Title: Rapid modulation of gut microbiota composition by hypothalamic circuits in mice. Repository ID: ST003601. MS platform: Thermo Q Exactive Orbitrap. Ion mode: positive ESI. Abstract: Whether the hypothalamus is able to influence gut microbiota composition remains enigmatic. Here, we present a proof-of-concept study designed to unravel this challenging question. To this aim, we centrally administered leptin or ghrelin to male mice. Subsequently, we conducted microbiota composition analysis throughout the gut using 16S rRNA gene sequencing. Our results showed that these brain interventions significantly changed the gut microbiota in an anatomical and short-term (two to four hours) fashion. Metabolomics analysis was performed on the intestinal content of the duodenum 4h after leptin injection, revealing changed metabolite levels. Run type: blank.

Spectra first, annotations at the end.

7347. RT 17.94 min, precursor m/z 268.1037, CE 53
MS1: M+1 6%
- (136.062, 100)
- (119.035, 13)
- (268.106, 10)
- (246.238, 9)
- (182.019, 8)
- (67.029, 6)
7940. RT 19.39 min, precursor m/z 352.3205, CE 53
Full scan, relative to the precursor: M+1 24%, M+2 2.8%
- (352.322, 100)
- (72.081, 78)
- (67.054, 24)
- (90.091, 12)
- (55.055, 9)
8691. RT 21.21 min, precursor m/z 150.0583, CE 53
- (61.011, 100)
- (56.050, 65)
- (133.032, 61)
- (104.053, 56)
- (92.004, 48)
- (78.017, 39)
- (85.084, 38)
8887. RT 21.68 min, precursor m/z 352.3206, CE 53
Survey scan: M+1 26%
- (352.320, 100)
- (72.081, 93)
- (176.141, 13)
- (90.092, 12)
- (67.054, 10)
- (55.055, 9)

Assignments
7347 (268.1037): The ion is C10H14N5O4+.
Chance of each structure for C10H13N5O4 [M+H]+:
0.26 Adenosine, Nc1ncnc2c1ncn2C1OC(CO)C(O)C1O
0.74 none of these
Fragment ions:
268.106 C10H14N5O4+ (precursor)
182.019 C6H4N3O4+ loss of C4H10N2
136.062 C5H6N5+ loss of C5H8O4
119.035 C5H3N4+ loss of C5H11NO4
67.029 C3H3N2+
7940 (352.3205): C22H42NO2+; most likely C22H41NO2 as [M+H]+. No structure assigned. Class: Fatty Acyls.
Chance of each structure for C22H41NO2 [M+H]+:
0.13 2-(dimethylamino)ethyl (9Z,12Z)-octadeca-9,12-dienoate, CCCCCC=CCC=CCCCCCCCC(=O)OCCN(C)C
0.87 none of these
Fragment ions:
352.322 C22H42NO2+ (precursor)
90.091 C4H12NO+
72.081 C4H10N+
67.054 C5H7+
55.055 C4H7+
8691 (150.0583): Unassigned.
8887 (352.3206): C22H42NO2+; most likely C22H41NO2 as [M+H]+. No structure assigned. Class: Fatty Acyls.
Chance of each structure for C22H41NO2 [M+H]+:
0.13 2-(dimethylamino)ethyl (9Z,12Z)-octadeca-9,12-dienoate, CCCCCC=CCC=CCCCCCCCC(=O)OCCN(C)C
0.87 none of these
Fragment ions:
352.320 C22H42NO2+ (precursor)
90.092 C4H12NO+
72.081 C4H10N+
67.054 C5H7+
55.055 C4H7+
